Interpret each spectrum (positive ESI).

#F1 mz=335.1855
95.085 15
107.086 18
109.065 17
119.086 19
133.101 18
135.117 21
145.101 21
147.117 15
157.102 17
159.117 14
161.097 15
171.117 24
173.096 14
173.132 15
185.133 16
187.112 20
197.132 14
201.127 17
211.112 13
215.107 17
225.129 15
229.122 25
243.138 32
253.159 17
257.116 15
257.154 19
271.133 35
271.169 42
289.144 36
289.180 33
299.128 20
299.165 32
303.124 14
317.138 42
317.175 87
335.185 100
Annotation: Composition C19H27O5+; not identified further. (p = 1.00). RT 6.5 min.
Annotated peaks: 95.085 C7H11+; 107.086 C8H11+; 109.065 C7H9O+; 119.086 C9H11+; 133.101 C10H13+; 135.117 C10H15+; 145.101 C11H13+ (loss of C8H14O5); 147.117 C11H15+ (loss of C8H12O5); 157.102 C12H13+ (loss of C7H14O5); 159.117 C12H15+ (loss of C7H12O5); 161.097 C11H13O+ (loss of C8H14O4); 171.117 C13H15+ (loss of C6H12O5); 173.096 C12H13O+ (loss of C7H14O4); 173.132 C13H17+ (loss of C6H10O5); 185.133 C14H17+ (loss of C5H10O5); 187.112 C13H15O+ (loss of C6H12O4); 197.132 C15H17+ (loss of C4H10O5); 201.127 C14H17O+ (loss of C5H10O4); 215.107 C14H15O2+ (loss of C5H12O3); 225.129 C16H17O+ (loss of C3H10O4); 229.122 C15H17O2+ (loss of C4H10O3); 243.138 C16H19O2+ (loss of C3H8O3); 253.159 C18H21O+ (loss of CH6O4); 257.154 C17H21O2+ (loss of C2H6O3); 271.133 C17H19O3+ (loss of C2H8O2); 271.169 C18H23O2+ (loss of CH2O2 + H2O); 289.144 C17H21O4+ (loss of C2H6O); 289.180 C18H25O3+ (loss of CH2O2); 299.165 C19H23O3+ (loss of 2 H2O); 317.175 C19H25O4+ (loss of H2O); 335.185 C19H27O5+ (precursor)

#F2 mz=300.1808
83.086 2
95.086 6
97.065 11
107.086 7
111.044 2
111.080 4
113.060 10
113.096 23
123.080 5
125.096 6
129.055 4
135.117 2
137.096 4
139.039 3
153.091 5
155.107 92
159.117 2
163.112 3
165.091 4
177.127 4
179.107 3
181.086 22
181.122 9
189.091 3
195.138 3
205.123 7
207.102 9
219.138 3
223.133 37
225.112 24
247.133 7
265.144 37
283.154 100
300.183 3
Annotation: Ion C15H26NO5+, likely [M+NH4]+ of C15H22O5; structure open. (p = 0.99). RT 6.6 min.
Annotated peaks: 95.086 C7H11+; 97.065 C6H9O+; 107.086 C8H11+ (loss of C7H15NO5); 111.080 C7H11O+ (loss of C8H15NO4); 113.060 C6H9O2+ (loss of C9H17NO3); 113.096 C7H13O+ (loss of C8H13NO4); 125.096 C8H13O+ (loss of C7H13NO4); 153.091 C9H13O2+ (loss of C6H13NO3); 155.107 C9H15O2+ (loss of C6H11NO3); 165.091 C10H13O2+ (loss of C5H13NO3); 181.086 C10H13O3+ (loss of C5H13NO2); 181.122 C11H17O2+ (loss of C4H9NO3); 205.123 C13H17O2+ (loss of C2H9NO3); 207.102 C12H15O3+ (loss of C3H11NO2); 223.133 C13H19O3+ (loss of C2H7NO2); 225.112 C12H17O4+ (loss of C3H9NO); 247.133 C15H19O3+ (loss of 2 H2O + NH3); 265.144 C15H21O4+ (loss of H2O + NH3); 283.154 C15H23O5+ (loss of NH3); 300.183 C15H26NO5+ (precursor)

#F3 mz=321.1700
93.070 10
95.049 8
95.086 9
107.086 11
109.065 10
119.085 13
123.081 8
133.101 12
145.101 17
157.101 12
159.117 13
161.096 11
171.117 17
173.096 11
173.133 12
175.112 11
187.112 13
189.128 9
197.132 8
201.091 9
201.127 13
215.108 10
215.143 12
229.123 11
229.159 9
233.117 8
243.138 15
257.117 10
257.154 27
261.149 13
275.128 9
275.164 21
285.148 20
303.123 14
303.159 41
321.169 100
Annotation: Composition C18H25O5+; not identified further. (p = 1.00). RT 6.6 min.
Annotated peaks: 93.070 C7H9+; 95.049 C6H7O+; 95.086 C7H11+; 107.086 C8H11+; 109.065 C7H9O+; 119.085 C9H11+; 133.101 C10H13+ (loss of C8H12O5); 145.101 C11H13+ (loss of C7H12O5); 157.101 C12H13+ (loss of C6H12O5); 159.117 C12H15+ (loss of C6H10O5); 161.096 C11H13O+ (loss of C7H12O4); 171.117 C13H15+ (loss of C5H10O5); 173.096 C12H13O+ (loss of C6H12O4); 173.133 C13H17+ (loss of C5H8O5); 175.112 C12H15O+ (loss of C6H10O4); 187.112 C13H15O+ (loss of C5H10O4); 189.128 C13H17O+ (loss of C5H8O4); 197.132 C15H17+ (loss of C3H8O5); 201.091 C13H13O2+ (loss of C5H12O3); 201.127 C14H17O+ (loss of C4H8O4); 215.108 C14H15O2+ (loss of C4H10O3); 215.143 C15H19O+ (loss of C3H6O4); 229.123 C15H17O2+ (loss of C3H8O3); 229.159 C16H21O+ (loss of C2H4O4); 233.117 C14H17O3+ (loss of C4H8O2); 243.138 C16H19O2+ (loss of C2H6O3); 257.117 C16H17O3+ (loss of C2H8O2); 257.154 C17H21O2+ (loss of CH2O2 + H2O); 261.149 C16H21O3+ (loss of C2H4O2); 275.128 C16H19O4+ (loss of C2H6O); 275.164 C17H23O3+ (loss of CH2O2); 285.148 C18H21O3+ (loss of 2 H2O); 303.159 C18H23O4+ (loss of H2O); 321.169 C18H25O5+ (precursor)

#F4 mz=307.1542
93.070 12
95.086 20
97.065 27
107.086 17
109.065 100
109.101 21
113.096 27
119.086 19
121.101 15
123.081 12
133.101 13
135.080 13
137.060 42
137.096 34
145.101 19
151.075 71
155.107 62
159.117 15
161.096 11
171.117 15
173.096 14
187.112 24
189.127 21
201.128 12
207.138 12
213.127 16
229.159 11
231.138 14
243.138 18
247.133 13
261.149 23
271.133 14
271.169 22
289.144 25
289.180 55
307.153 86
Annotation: Composition C17H23O5+; not identified further. (p = 1.00). RT 6.8 min.
Annotated peaks: 93.070 C7H9+; 95.086 C7H11+; 97.065 C6H9O+; 107.086 C8H11+; 109.065 C7H9O+ (loss of C10H14O4); 109.101 C8H13+ (loss of C9H10O5); 113.096 C7H13O+ (loss of C10H10O4); 119.086 C9H11+ (loss of C8H12O5); 121.101 C9H13+ (loss of C8H10O5); 133.101 C10H13+ (loss of C7H10O5); 135.080 C9H11O+ (loss of C8H12O4); 137.060 C8H9O2+ (loss of C9H14O3); 137.096 C9H13O+ (loss of C8H10O4); 145.101 C11H13+ (loss of C6H10O5); 151.075 C9H11O2+ (loss of C8H12O3); 155.107 C9H15O2+ (loss of C8H8O3); 159.117 C12H15+ (loss of C5H8O5); 161.096 C11H13O+ (loss of C6H10O4); 171.117 C13H15+ (loss of C4H8O5); 173.096 C12H13O+ (loss of C5H10O4); 187.112 C13H15O+ (loss of C4H8O4); 189.127 C13H17O+ (loss of C4H6O4); 201.128 C14H17O+ (loss of C3H6O4); 207.138 C13H19O2+ (loss of C4H4O3); 213.127 C15H17O+ (loss of C2H6O4); 229.159 C16H21O+ (loss of CH2O4); 231.138 C15H19O2+ (loss of C2H4O3); 243.138 C16H19O2+ (loss of CH2O2 + H2O); 247.133 C15H19O3+ (loss of C2H4O2); 261.149 C16H21O3+ (loss of CH2O2); 271.133 C17H19O3+ (loss of 2 H2O); 289.144 C17H21O4+ (loss of H2O); 307.153 C17H23O5+ (precursor)

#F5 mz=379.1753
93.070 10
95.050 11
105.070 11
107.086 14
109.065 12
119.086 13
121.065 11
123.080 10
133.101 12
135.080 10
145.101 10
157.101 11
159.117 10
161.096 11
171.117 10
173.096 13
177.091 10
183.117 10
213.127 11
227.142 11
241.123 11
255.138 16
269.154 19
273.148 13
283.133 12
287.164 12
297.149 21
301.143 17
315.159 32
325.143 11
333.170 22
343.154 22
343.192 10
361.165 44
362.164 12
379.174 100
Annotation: Ion C20H27O7+, likely [M+H]+ of C20H26O7; structure open. (p = 0.96). RT 6.6 min.
Annotated peaks: 93.070 C7H9+; 95.050 C6H7O+; 105.070 C8H9+; 107.086 C8H11+; 109.065 C7H9O+; 119.086 C9H11+; 121.065 C8H9O+; 133.101 C10H13+; 135.080 C9H11O+; 145.101 C11H13+; 157.101 C12H13+; 159.117 C12H15+; 161.096 C11H13O+; 171.117 C13H15+; 173.096 C12H13O+; 177.091 C11H13O2+; 183.117 C14H15+ (loss of C6H12O7); 213.127 C15H17O+ (loss of C5H10O6); 241.123 C16H17O2+ (loss of C4H10O5); 255.138 C17H19O2+ (loss of C3H8O5); 269.154 C18H21O2+ (loss of C2H6O5); 273.148 C17H21O3+ (loss of C3H6O4); 283.133 C18H19O3+ (loss of C2H8O4); 287.164 C18H23O3+ (loss of C2H4O4); 297.149 C19H21O3+ (loss of CH6O4); 301.143 C18H21O4+ (loss of C2H6O3); 315.159 C19H23O4+ (loss of CH2O2 + H2O); 325.143 C20H21O4+ (loss of 3 H2O); 333.170 C19H25O5+ (loss of CH2O2); 343.154 C20H23O5+ (loss of 2 H2O); 361.165 C20H25O6+ (loss of H2O); 379.174 C20H27O7+ (precursor)

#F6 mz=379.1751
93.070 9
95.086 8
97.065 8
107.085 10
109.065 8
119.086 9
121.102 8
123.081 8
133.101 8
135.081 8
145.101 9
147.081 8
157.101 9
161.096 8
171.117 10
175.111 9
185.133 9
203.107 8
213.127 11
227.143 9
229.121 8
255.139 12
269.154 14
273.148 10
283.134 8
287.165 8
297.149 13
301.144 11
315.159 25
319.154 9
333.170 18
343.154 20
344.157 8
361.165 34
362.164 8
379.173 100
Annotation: Ion C20H27O7+, likely [M+H]+ of C20H26O7; structure open. (p = 0.95). RT 6.7 min.
Annotated peaks: 93.070 C7H9+; 95.086 C7H11+; 97.065 C6H9O+; 107.085 C8H11+; 109.065 C7H9O+; 119.086 C9H11+; 121.102 C9H13+; 133.101 C10H13+; 135.081 C9H11O+; 145.101 C11H13+; 147.081 C10H11O+; 157.101 C12H13+; 161.096 C11H13O+; 171.117 C13H15+; 175.111 C12H15O+; 185.133 C14H17+ (loss of C6H10O7); 203.107 C13H15O2+ (loss of C7H12O5); 213.127 C15H17O+ (loss of C5H10O6); 227.143 C16H19O+ (loss of C4H8O6); 255.139 C17H19O2+ (loss of C3H8O5); 269.154 C18H21O2+ (loss of C2H6O5); 273.148 C17H21O3+ (loss of C3H6O4); 283.134 C18H19O3+ (loss of C2H8O4); 287.165 C18H23O3+ (loss of C2H4O4); 297.149 C19H21O3+ (loss of CH6O4); 301.144 C18H21O4+ (loss of C2H6O3); 315.159 C19H23O4+ (loss of CH2O2 + H2O); 319.154 C18H23O5+ (loss of C2H4O2); 333.170 C19H25O5+ (loss of CH2O2); 343.154 C20H23O5+ (loss of 2 H2O); 361.165 C20H25O6+ (loss of H2O); 379.173 C20H27O7+ (precursor)

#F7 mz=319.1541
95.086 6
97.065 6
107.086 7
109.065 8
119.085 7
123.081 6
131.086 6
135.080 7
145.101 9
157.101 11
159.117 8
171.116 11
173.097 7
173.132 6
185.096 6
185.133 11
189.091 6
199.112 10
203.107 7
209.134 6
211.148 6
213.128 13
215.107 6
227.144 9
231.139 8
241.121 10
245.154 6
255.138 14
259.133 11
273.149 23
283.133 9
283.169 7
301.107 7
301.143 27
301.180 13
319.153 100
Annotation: Composition C18H23O5+; not identified further. (p = 1.00). RT 6.7 min.
Annotated peaks: 95.086 C7H11+; 97.065 C6H9O+; 107.086 C8H11+; 109.065 C7H9O+; 119.085 C9H11+; 131.086 C10H11+ (loss of C8H12O5); 135.080 C9H11O+ (loss of C9H12O4); 145.101 C11H13+ (loss of C7H10O5); 157.101 C12H13+ (loss of C6H10O5); 159.117 C12H15+ (loss of C6H8O5); 171.116 C13H15+ (loss of C5H8O5); 173.097 C12H13O+ (loss of C6H10O4); 173.132 C13H17+ (loss of C5H6O5); 185.096 C13H13O+ (loss of C5H10O4); 185.133 C14H17+ (loss of C4H6O5); 189.091 C12H13O2+ (loss of C6H10O3); 199.112 C14H15O+ (loss of C4H8O4); 203.107 C13H15O2+ (loss of C5H8O3); 211.148 C16H19+ (loss of C2H4O5); 213.128 C15H17O+ (loss of C3H6O4); 215.107 C14H15O2+ (loss of C4H8O3); 227.144 C16H19O+ (loss of C2H4O4); 231.139 C15H19O2+ (loss of C3H4O3); 245.154 C16H21O2+ (loss of C2H2O3); 255.138 C17H19O2+ (loss of CH2O2 + H2O); 259.133 C16H19O3+ (loss of C2H4O2); 273.149 C17H21O3+ (loss of CH2O2); 283.133 C18H19O3+ (loss of 2 H2O); 301.143 C18H21O4+ (loss of H2O); 319.153 C18H23O5+ (precursor)

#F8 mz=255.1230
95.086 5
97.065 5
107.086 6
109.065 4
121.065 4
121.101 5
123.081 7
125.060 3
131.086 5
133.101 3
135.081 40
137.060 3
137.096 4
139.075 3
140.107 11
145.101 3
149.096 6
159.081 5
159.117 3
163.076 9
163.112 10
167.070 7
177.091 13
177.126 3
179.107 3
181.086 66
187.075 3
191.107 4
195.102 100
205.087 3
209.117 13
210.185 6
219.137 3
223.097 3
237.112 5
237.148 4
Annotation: Ion C13H19O5+, likely [M+H]+ of C13H18O5; structure open. (p = 0.92). RT 6.6 min.
Annotated peaks: 95.086 C7H11+ (loss of C6H8O5); 97.065 C6H9O+ (loss of C7H10O4); 107.086 C8H11+ (loss of C5H8O5); 109.065 C7H9O+ (loss of C6H10O4); 121.065 C8H9O+ (loss of C5H10O4); 121.101 C9H13+ (loss of C4H6O5); 131.086 C10H11+ (loss of C3H8O5); 135.081 C9H11O+ (loss of C4H8O4); 137.096 C9H13O+ (loss of C4H6O4); 149.096 C10H13O+ (loss of C3H6O4); 159.081 C11H11O+ (loss of C2H8O4); 163.076 C10H11O2+ (loss of C3H8O3); 163.112 C11H15O+ (loss of C2H4O4); 167.070 C9H11O3+ (loss of C4H8O2); 177.091 C11H13O2+ (loss of C2H6O3); 181.086 C10H13O3+ (loss of C3H6O2); 191.107 C12H15O2+ (loss of CH2O2 + H2O); 195.102 C11H15O3+ (loss of C2H4O2); 209.117 C12H17O3+ (loss of CH2O2); 237.112 C13H17O4+ (loss of H2O)

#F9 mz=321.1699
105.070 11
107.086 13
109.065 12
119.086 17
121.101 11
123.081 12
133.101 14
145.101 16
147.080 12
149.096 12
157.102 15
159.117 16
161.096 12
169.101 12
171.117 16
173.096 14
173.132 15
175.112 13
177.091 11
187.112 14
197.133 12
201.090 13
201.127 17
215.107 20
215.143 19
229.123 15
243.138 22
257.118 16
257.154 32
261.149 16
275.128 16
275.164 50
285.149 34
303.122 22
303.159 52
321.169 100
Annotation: Ion C18H25O5+, likely [M+H]+ of C18H24O5; structure open. (p = 0.90). RT 6.5 min.
Annotated peaks: 105.070 C8H9+; 107.086 C8H11+; 109.065 C7H9O+; 119.086 C9H11+; 121.101 C9H13+; 133.101 C10H13+ (loss of C8H12O5); 145.101 C11H13+ (loss of C7H12O5); 147.080 C10H11O+ (loss of C8H14O4); 149.096 C10H13O+ (loss of C8H12O4); 157.102 C12H13+ (loss of C6H12O5); 159.117 C12H15+ (loss of C6H10O5); 161.096 C11H13O+ (loss of C7H12O4); 169.101 C13H13+ (loss of C5H12O5); 171.117 C13H15+ (loss of C5H10O5); 173.096 C12H13O+ (loss of C6H12O4); 173.132 C13H17+ (loss of C5H8O5); 175.112 C12H15O+ (loss of C6H10O4); 177.091 C11H13O2+ (loss of C7H12O3); 187.112 C13H15O+ (loss of C5H10O4); 197.133 C15H17+ (loss of C3H8O5); 201.127 C14H17O+ (loss of C4H8O4); 215.107 C14H15O2+ (loss of C4H10O3); 215.143 C15H19O+ (loss of C3H6O4); 229.123 C15H17O2+ (loss of C3H8O3); 243.138 C16H19O2+ (loss of C2H6O3); 257.118 C16H17O3+ (loss of C2H8O2); 257.154 C17H21O2+ (loss of CH2O2 + H2O); 261.149 C16H21O3+ (loss of C2H4O2); 275.128 C16H19O4+ (loss of C2H6O); 275.164 C17H23O3+ (loss of CH2O2); 285.149 C18H21O3+ (loss of 2 H2O); 303.159 C18H23O4+ (loss of H2O); 321.169 C18H25O5+ (precursor)

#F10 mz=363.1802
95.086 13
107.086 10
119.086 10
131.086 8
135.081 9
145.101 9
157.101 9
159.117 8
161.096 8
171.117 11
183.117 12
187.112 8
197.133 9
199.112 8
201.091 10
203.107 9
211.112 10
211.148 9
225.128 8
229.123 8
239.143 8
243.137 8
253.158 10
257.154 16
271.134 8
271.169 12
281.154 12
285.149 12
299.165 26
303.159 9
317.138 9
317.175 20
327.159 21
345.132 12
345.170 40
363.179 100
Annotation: Ion C20H27O6+, likely [M+H]+ of C20H26O6; structure open. (p = 0.92). RT 6.7 min.
Annotated peaks: 95.086 C7H11+; 107.086 C8H11+; 119.086 C9H11+; 131.086 C10H11+; 135.081 C9H11O+; 145.101 C11H13+; 157.101 C12H13+; 159.117 C12H15+; 161.096 C11H13O+; 171.117 C13H15+ (loss of C7H12O6); 183.117 C14H15+ (loss of C6H12O6); 187.112 C13H15O+ (loss of C7H12O5); 197.133 C15H17+ (loss of C5H10O6); 199.112 C14H15O+ (loss of C6H12O5); 201.091 C13H13O2+ (loss of C7H14O4); 203.107 C13H15O2+ (loss of C7H12O4); 211.112 C15H15O+ (loss of C5H12O5); 211.148 C16H19+ (loss of C4H8O6); 225.128 C16H17O+ (loss of C4H10O5); 229.123 C15H17O2+ (loss of C5H10O4); 239.143 C17H19O+ (loss of C3H8O5); 243.137 C16H19O2+ (loss of C4H8O4); 253.158 C18H21O+ (loss of C2H6O5); 257.154 C17H21O2+ (loss of C3H6O4); 271.134 C17H19O3+ (loss of C3H8O3); 281.154 C19H21O2+ (loss of CH6O4); 285.149 C18H21O3+ (loss of C2H6O3); 299.165 C19H23O3+ (loss of CH2O2 + H2O); 303.159 C18H23O4+ (loss of C2H4O2); 317.138 C18H21O5+ (loss of C2H6O); 317.175 C19H25O4+ (loss of CH2O2); 327.159 C20H23O4+ (loss of 2 H2O); 345.170 C20H25O5+ (loss of H2O); 363.179 C20H27O6+ (precursor)

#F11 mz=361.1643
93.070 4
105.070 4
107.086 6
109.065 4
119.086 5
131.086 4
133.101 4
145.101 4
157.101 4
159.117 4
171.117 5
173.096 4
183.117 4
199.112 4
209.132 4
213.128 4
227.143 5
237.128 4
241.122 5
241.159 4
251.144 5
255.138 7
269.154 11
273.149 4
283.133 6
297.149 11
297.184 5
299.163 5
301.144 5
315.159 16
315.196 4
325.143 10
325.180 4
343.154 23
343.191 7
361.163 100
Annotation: Composition C20H25O6+; not identified further. (p = 1.00). RT 6.7 min.
Annotated peaks: 93.070 C7H9+; 105.070 C8H9+; 107.086 C8H11+; 109.065 C7H9O+; 119.086 C9H11+; 131.086 C10H11+; 133.101 C10H13+; 145.101 C11H13+; 157.101 C12H13+; 159.117 C12H15+; 171.117 C13H15+ (loss of C7H10O6); 173.096 C12H13O+ (loss of C8H12O5); 183.117 C14H15+ (loss of C6H10O6); 199.112 C14H15O+ (loss of C6H10O5); 209.132 C16H17+ (loss of C4H8O6); 213.128 C15H17O+ (loss of C5H8O5); 227.143 C16H19O+ (loss of C4H6O5); 237.128 C17H17O+ (loss of C3H8O5); 241.122 C16H17O2+ (loss of C4H8O4); 241.159 C17H21O+ (loss of C3H4O5); 251.144 C18H19O+ (loss of C2H6O5); 255.138 C17H19O2+ (loss of C3H6O4); 269.154 C18H21O2+ (loss of C2H4O4); 273.149 C17H21O3+ (loss of C3H4O3); 283.133 C18H19O3+ (loss of C2H6O3); 297.149 C19H21O3+ (loss of CH2O2 + H2O); 301.144 C18H21O4+ (loss of C2H4O2); 315.159 C19H23O4+ (loss of CH2O2); 325.143 C20H21O4+ (loss of 2 H2O); 343.154 C20H23O5+ (loss of H2O); 361.163 C20H25O6+ (precursor)

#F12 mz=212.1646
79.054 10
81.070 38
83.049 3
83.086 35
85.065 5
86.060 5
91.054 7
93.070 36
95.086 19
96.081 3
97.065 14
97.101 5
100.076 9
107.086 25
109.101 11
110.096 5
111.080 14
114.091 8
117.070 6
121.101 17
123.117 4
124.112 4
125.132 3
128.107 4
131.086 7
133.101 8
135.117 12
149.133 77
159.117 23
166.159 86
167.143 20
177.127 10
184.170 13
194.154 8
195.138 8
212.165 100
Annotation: Composition C12H22NO2+; not identified further. (p = 1.00). RT 6.6 min.
Annotated peaks: 79.054 C6H7+ (loss of C6H15NO2); 81.070 C6H9+ (loss of C6H13NO2); 83.086 C6H11+ (loss of C6H11NO2); 85.065 C5H9O+ (loss of C7H13NO); 86.060 C4H8NO+ (loss of C8H14O); 91.054 C7H7+ (loss of C5H15NO2); 93.070 C7H9+ (loss of C5H13NO2); 95.086 C7H11+ (loss of C5H11NO2); 97.065 C6H9O+ (loss of C6H13NO); 97.101 C7H13+ (loss of C5H9NO2); 100.076 C5H10NO+ (loss of C7H12O); 107.086 C8H11+ (loss of C4H11NO2); 109.101 C8H13+ (loss of C4H9NO2); 110.096 C7H12N+ (loss of C5H10O2); 111.080 C7H11O+ (loss of C5H11NO); 114.091 C6H12NO+ (loss of C6H10O); 117.070 C9H9+ (loss of C3H13NO2); 121.101 C9H13+ (loss of C3H9NO2); 123.117 C9H15+ (loss of C3H7NO2); 124.112 C8H14N+ (loss of C4H8O2); 128.107 C7H14NO+ (loss of C5H8O); 131.086 C10H11+ (loss of C2H11NO2); 133.101 C10H13+ (loss of C2H9NO2); 135.117 C10H15+ (loss of C2H7NO2); 149.133 C11H17+ (loss of CH5NO2); 159.117 C12H15+ (loss of 2 H2O + NH3); 166.159 C11H20N+ (loss of CH2O2); 167.143 C11H19O+ (loss of CH3NO); 177.127 C12H17O+ (loss of H2O + NH3); 184.170 C11H22NO+ (loss of CO); 194.154 C12H20NO+ (loss of H2O); 195.138 C12H19O2+ (loss of NH3); 212.165 C12H22NO2+ (precursor)

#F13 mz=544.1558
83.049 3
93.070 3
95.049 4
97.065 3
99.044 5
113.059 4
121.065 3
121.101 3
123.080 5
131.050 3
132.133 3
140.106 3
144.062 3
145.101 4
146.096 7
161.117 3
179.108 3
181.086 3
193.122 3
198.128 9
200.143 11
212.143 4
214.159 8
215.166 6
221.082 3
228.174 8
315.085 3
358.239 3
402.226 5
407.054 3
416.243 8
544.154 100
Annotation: Formula only (level 4): C24H20F3N7O5, [M+H]+. RT 6.7 min.
Annotated peaks: 83.049 C5H7O+; 93.070 C7H9+; 95.049 C6H7O+; 97.065 C6H9O+; 99.044 C5H7O2+; 113.059 C6H9O2+; 121.065 C8H9O+; 121.101 C9H13+; 145.101 C11H13+; 146.096 C10H12N+; 181.086 C10H13O3+; 193.122 C12H17O2+; 544.154 C24H21F3N7O5+ (precursor)

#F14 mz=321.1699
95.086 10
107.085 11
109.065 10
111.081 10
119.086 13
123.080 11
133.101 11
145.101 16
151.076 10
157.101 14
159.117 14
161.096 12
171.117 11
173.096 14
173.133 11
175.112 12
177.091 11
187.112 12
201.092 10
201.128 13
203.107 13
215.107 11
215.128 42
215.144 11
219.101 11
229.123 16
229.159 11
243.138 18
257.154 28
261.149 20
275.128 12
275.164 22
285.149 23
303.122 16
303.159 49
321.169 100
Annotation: Composition C18H25O5+; not identified further. (p = 1.00). RT 6.7 min.
Annotated peaks: 95.086 C7H11+; 107.085 C8H11+; 109.065 C7H9O+; 111.081 C7H11O+; 119.086 C9H11+; 133.101 C10H13+ (loss of C8H12O5); 145.101 C11H13+ (loss of C7H12O5); 151.076 C9H11O2+ (loss of C9H14O3); 157.101 C12H13+ (loss of C6H12O5); 159.117 C12H15+ (loss of C6H10O5); 161.096 C11H13O+ (loss of C7H12O4); 171.117 C13H15+ (loss of C5H10O5); 173.096 C12H13O+ (loss of C6H12O4); 173.133 C13H17+ (loss of C5H8O5); 175.112 C12H15O+ (loss of C6H10O4); 177.091 C11H13O2+ (loss of C7H12O3); 187.112 C13H15O+ (loss of C5H10O4); 201.128 C14H17O+ (loss of C4H8O4); 203.107 C13H15O2+ (loss of C5H10O3); 215.107 C14H15O2+ (loss of C4H10O3); 215.128 C11H19O4+ (loss of C7H6O); 215.144 C15H19O+ (loss of C3H6O4); 219.101 C13H15O3+ (loss of C5H10O2); 229.123 C15H17O2+ (loss of C3H8O3); 229.159 C16H21O+ (loss of C2H4O4); 243.138 C16H19O2+ (loss of C2H6O3); 257.154 C17H21O2+ (loss of CH2O2 + H2O); 261.149 C16H21O3+ (loss of C2H4O2); 275.128 C16H19O4+ (loss of C2H6O); 275.164 C17H23O3+ (loss of CH2O2); 285.149 C18H21O3+ (loss of 2 H2O); 303.159 C18H23O4+ (loss of H2O); 321.169 C18H25O5+ (precursor)

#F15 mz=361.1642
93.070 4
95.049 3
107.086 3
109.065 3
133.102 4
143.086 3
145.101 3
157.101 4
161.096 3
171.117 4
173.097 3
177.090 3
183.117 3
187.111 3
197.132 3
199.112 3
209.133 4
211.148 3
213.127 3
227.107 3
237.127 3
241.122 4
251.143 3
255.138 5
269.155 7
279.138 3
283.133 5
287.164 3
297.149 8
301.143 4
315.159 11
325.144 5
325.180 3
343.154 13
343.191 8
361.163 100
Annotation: Composition C20H25O6+; not identified further. (p = 1.00). RT 6.8 min.
Annotated peaks: 93.070 C7H9+; 95.049 C6H7O+; 107.086 C8H11+; 109.065 C7H9O+; 133.102 C10H13+; 143.086 C11H11+; 145.101 C11H13+; 157.101 C12H13+; 161.096 C11H13O+; 171.117 C13H15+ (loss of C7H10O6); 173.097 C12H13O+ (loss of C8H12O5); 177.090 C11H13O2+ (loss of C9H12O4); 183.117 C14H15+ (loss of C6H10O6); 187.111 C13H15O+ (loss of C7H10O5); 197.132 C15H17+ (loss of C5H8O6); 199.112 C14H15O+ (loss of C6H10O5); 209.133 C16H17+ (loss of C4H8O6); 211.148 C16H19+ (loss of C4H6O6); 213.127 C15H17O+ (loss of C5H8O5); 227.107 C15H15O2+ (loss of C5H10O4); 237.127 C17H17O+ (loss of C3H8O5); 241.122 C16H17O2+ (loss of C4H8O4); 251.143 C18H19O+ (loss of C2H6O5); 255.138 C17H19O2+ (loss of C3H6O4); 269.155 C18H21O2+ (loss of C2H4O4); 279.138 C19H19O2+ (loss of CH6O4); 283.133 C18H19O3+ (loss of C2H6O3); 287.164 C18H23O3+ (loss of C2H2O3); 297.149 C19H21O3+ (loss of CH2O2 + H2O); 301.143 C18H21O4+ (loss of C2H4O2); 315.159 C19H23O4+ (loss of CH2O2); 325.144 C20H21O4+ (loss of 2 H2O); 343.154 C20H23O5+ (loss of H2O); 361.163 C20H25O6+ (precursor)

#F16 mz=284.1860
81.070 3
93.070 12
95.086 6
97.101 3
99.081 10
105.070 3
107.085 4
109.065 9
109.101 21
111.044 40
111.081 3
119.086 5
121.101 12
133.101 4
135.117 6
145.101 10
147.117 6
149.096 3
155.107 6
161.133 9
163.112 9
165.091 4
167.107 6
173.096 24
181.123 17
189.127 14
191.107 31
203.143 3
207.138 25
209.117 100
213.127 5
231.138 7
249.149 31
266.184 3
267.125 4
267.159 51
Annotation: Ion C15H26NO4+, likely [M+NH4]+ of C15H22O4; structure open. (p = 1.00). RT 6.7 min.
Annotated peaks: 93.070 C7H9+ (loss of C8H17NO4); 95.086 C7H11+ (loss of C8H15NO4); 99.081 C6H11O+ (loss of C9H15NO3); 107.085 C8H11+ (loss of C7H15NO4); 109.065 C7H9O+ (loss of C8H17NO3); 109.101 C8H13+ (loss of C7H13NO4); 111.044 C6H7O2+ (loss of C9H19NO2); 119.086 C9H11+ (loss of C6H15NO4); 121.101 C9H13+ (loss of C6H13NO4); 133.101 C10H13+ (loss of C5H13NO4); 135.117 C10H15+ (loss of C5H11NO4); 145.101 C11H13+ (loss of C4H13NO4); 147.117 C11H15+ (loss of C4H11NO4); 155.107 C9H15O2+ (loss of C6H11NO2); 161.133 C12H17+ (loss of C3H9NO4); 163.112 C11H15O+ (loss of C4H11NO3); 165.091 C10H13O2+ (loss of C5H13NO2); 167.107 C10H15O2+ (loss of C5H11NO2); 173.096 C12H13O+ (loss of C3H13NO3); 181.123 C11H17O2+ (loss of C4H9NO2); 189.127 C13H17O+ (loss of C2H9NO3); 191.107 C12H15O2+ (loss of C3H11NO2); 207.138 C13H19O2+ (loss of C2H7NO2); 209.117 C12H17O3+ (loss of C3H9NO); 213.127 C15H17O+ (loss of H9NO3); 231.138 C15H19O2+ (loss of 2 H2O + NH3); 249.149 C15H21O3+ (loss of H2O + NH3); 267.159 C15H23O4+ (loss of NH3)

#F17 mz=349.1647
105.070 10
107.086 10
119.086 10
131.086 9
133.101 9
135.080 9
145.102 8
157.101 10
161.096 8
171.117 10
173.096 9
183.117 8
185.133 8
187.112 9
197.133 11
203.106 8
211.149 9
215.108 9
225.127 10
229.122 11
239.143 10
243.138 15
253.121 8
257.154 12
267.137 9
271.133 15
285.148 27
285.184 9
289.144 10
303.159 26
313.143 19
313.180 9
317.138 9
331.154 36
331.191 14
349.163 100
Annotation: Composition C19H25O6+; not identified further. (p = 1.00). RT 6.7 min.
Annotated peaks: 105.070 C8H9+; 107.086 C8H11+; 119.086 C9H11+; 131.086 C10H11+; 133.101 C10H13+; 135.080 C9H11O+; 145.102 C11H13+; 157.101 C12H13+ (loss of C7H12O6); 161.096 C11H13O+ (loss of C8H12O5); 171.117 C13H15+ (loss of C6H10O6); 173.096 C12H13O+ (loss of C7H12O5); 183.117 C14H15+ (loss of C5H10O6); 185.133 C14H17+ (loss of C5H8O6); 187.112 C13H15O+ (loss of C6H10O5); 197.133 C15H17+ (loss of C4H8O6); 203.106 C13H15O2+ (loss of C6H10O4); 211.149 C16H19+ (loss of C3H6O6); 225.127 C16H17O+ (loss of C3H8O5); 229.122 C15H17O2+ (loss of C4H8O4); 239.143 C17H19O+ (loss of C2H6O5); 243.138 C16H19O2+ (loss of C3H6O4); 257.154 C17H21O2+ (loss of C2H4O4); 271.133 C17H19O3+ (loss of C2H6O3); 285.148 C18H21O3+ (loss of CH2O2 + H2O); 289.144 C17H21O4+ (loss of C2H4O2); 303.159 C18H23O4+ (loss of CH2O2); 313.143 C19H21O4+ (loss of 2 H2O); 317.138 C18H21O5+ (loss of CH4O); 331.154 C19H23O5+ (loss of H2O); 349.163 C19H25O6+ (precursor)

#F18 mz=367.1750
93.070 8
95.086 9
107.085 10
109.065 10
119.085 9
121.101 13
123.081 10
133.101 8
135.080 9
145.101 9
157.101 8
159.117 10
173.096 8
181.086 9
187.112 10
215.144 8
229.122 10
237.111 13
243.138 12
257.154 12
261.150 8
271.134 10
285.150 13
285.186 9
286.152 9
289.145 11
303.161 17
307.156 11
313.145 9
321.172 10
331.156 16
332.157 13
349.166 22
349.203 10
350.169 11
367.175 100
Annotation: Ion C19H27O7+, likely [M+H]+ of C19H26O7; structure open. (p = 0.93). RT 6.7 min.
Annotated peaks: 93.070 C7H9+; 95.086 C7H11+; 107.085 C8H11+; 109.065 C7H9O+; 119.085 C9H11+; 121.101 C9H13+; 133.101 C10H13+; 135.080 C9H11O+; 145.101 C11H13+; 157.101 C12H13+; 159.117 C12H15+; 173.096 C12H13O+ (loss of C7H14O6); 181.086 C10H13O3+ (loss of C9H14O4); 187.112 C13H15O+ (loss of C6H12O6); 215.144 C15H19O+ (loss of C4H8O6); 229.122 C15H17O2+ (loss of C4H10O5); 243.138 C16H19O2+ (loss of C3H8O5); 257.154 C17H21O2+ (loss of C2H6O5); 313.145 C19H21O4+ (loss of 3 H2O); 349.166 C19H25O6+ (loss of H2O); 367.175 C19H27O7+ (precursor)

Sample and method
Source given for the study: environmental samples
Instrument: Q Exactive
Preparation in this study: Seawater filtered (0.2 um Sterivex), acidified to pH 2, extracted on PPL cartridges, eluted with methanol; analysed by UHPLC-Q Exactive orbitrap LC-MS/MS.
This injection: time: initial; extract: PPL solid-phase extraction, methanol eluate; material: seawater dissolved organic matter extract; setting: dark incubation experiment
Dataset: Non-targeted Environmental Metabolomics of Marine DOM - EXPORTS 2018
